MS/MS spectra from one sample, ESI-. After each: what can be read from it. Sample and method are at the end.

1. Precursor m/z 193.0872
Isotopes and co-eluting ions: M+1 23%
strong (>30%): 120.058 [C8H8O-•] 121.066 [C8H9O- (loss of C3H4O2)] 165.056 [C9H9O3- (loss of C2H4)] 193.087 [C11H13O3- precursor]
medium (5-30%): 164.048 [C9H8O3-•]
weak (<5%): 58.895 93.924 121.030 [C7H5O2- (loss of C4H8O)]
-> Likely formula C11H14O3 ([M-H]-, ion C11H13O3-). (p = 0.99). It comes off at 0.8 min. Collision energy 77.

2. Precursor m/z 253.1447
strong (>30%): 209.155 [C13H21O2- (loss of CO2)]
medium (5-30%): 53.995 133.099 139.052 146.859 169.044
-> Likely formula C14H22O4 ([M-H]-, ion C14H21O4-). (p = 0.96). It comes off at 0.9 min. Collision energy 77.
Ranked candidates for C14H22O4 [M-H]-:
  C=C1C(=O)OC(CCCCCCCC)C1C(=O)O, p=35%
  none of these, p=65%

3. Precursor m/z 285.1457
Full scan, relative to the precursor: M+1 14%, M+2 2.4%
strong (>30%): 139.051 [C6H7N2O2-] 140.072 [C7H10NO2-] 209.130 [C11H17N2O2- (loss of C2H4O3)]
medium (5-30%): 55.896 94.910 119.121 123.996 152.059 [C7H8N2O2-•] 253.120 [C12H17N2O4- (loss of CH4O)] 260.310
-> Likely formula C13H22N2O5 ([M-H]-, ion C13H21N2O5-). (p = 0.98). It comes off at 1.7 min. Collision energy 77.

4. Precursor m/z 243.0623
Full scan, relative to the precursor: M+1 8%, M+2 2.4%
strong (>30%): 153.031 [C6H5N2O3- (loss of C3H6O3)]
medium (5-30%): 59.014 [C2H3O2-] 84.881 100.038 110.024 [C5H4NO2-] 140.036 [C6H6NO3-] 183.042 [C7H7N2O4- (loss of C2H4O2)]
-> Pseudouridine, O=c1[nH]cc(C2OC(CO)C(O)C2O)c(=O)[nH]1; C9H12N2O6, [M-H]-. No standard was run. (p = 0.93). It comes off at 5.1 min. Collision energy 77.
Ranked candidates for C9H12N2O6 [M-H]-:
  Pseudouridine, O=c1[nH]cc(C2OC(CO)C(O)C2O)c(=O)[nH]1, p=93%
  none of these, p=7%

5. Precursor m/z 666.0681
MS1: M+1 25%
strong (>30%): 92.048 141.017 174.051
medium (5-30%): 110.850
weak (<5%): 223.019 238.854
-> Formula C27H15F2N7O12 ([M-H]-), rings plus double bonds: 23. No structure assigned. It comes off at 9.0 min. Collision energy 77.

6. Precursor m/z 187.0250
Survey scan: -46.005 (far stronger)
strong (>30%): 99.046 [C5H7O2- (loss of C2O4)] 125.025 [C6H5O3- (loss of CH2O3)]
medium (5-30%): 63.090 91.938 98.869
-> Composition C7H7O6-; not identified further. (p = 1.00). It comes off at 11.3 min. Collision energy 77.

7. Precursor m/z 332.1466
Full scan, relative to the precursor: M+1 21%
strong (>30%): 102.056 [C4H8NO2-] 128.035 [C5H6NO3-] 146.046 [C5H8NO4-] 155.083 [C7H11N2O2-] 203.104 [C8H15N2O4-] 303.070 332.149 [C13H22N3O7- precursor]
medium (5-30%): 105.140 244.156 [C12H22NO4- (loss of CN2O3)] 247.880
-> Tentative composition C13H22N3O7-. (p = 0.51). It comes off at 11.3 min. Collision energy 77.
Ranked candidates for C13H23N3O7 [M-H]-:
  Val-Ser-Glu, CC(C)C(N)C(=O)NC(CO)C(=O)NC(CCC(=O)O)C(=O)O, p=20%
  Ser-Val-Glu, CC(C)C(NC(=O)C(N)CO)C(=O)NC(CCC(=O)O)C(=O)O, p=5%
  none of these, p=75%

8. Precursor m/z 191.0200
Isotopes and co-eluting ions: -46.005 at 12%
strong (>30%): 85.030 [C4H5O2-] 87.009 [C3H3O3-] 111.009 [C5H3O3- (loss of CH4O4)]
medium (5-30%): 191.019 [C6H7O7- precursor]
-> Composition C6H7O7-; not identified further. (p = 1.00). It comes off at 11.5 min. Collision energy 77.

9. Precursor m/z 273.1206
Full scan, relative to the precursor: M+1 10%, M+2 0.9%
strong (>30%): 98.025 [C4H4NO2-] 131.083 [C5H11N2O2-] 173.104 [C6H13N4O2-]
medium (5-30%): 99.926 112.088 [C5H10N3-] 114.056 [C5H8NO2-] 116.929 169.098 [C8H13N2O2-] 211.120 [C9H15N4O2- (loss of CH2O3)] 255.110 [C10H15N4O4- (loss of H2O)]
-> Likely formula C10H18N4O5 ([M-H]-, ion C10H17N4O5-). (p = 0.98). It comes off at 12.4 min. Collision energy 77.
Ranked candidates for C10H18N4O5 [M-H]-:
  5-carbamimidamido-2-(3-carboxypropanoylamino)pentanoic acid, NC(N)=NCCCC(NC(=O)CCC(=O)O)C(=O)O, p=36%
  none of these, p=64%

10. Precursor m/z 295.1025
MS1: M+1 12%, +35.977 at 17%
strong (>30%): 216.076 [C9H11N3NaO2- (loss of CH5NO3)] 235.070 [C9H12N2NaO4- (loss of CH4N2O)] 253.081 [C9H14N2NaO5- (loss of CH2N2)]
medium (5-30%): 114.057 [C5H8NO2-]
-> Likely formula C10H18N4O5 ([M+Na-2H]-, ion C10H16N4NaO5-). Class: Carboxylic acids and derivatives. Another ion of the same compound would help confirm this. (p = 0.92). It comes off at 12.4 min. Collision energy 77.

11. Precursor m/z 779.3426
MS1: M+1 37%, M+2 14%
strong (>30%): 189.088 [C7H13N2O4-] 389.169
medium (5-30%): 436.117 [C10H22N5O14-] 473.252 617.162
-> Composition C30H51N8O16-; not identified further. Another ion of the same compound would help confirm this. (p = 0.91). It comes off at 14.0 min. Collision energy 77.

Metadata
Species: Escherichia coli
Instrument: Thermo Orbitrap Exploris 240
Time: 0 h
Strain: clinical isolate
Material: bacterial cell pellet
Treatment: untreated growth control
Dataset: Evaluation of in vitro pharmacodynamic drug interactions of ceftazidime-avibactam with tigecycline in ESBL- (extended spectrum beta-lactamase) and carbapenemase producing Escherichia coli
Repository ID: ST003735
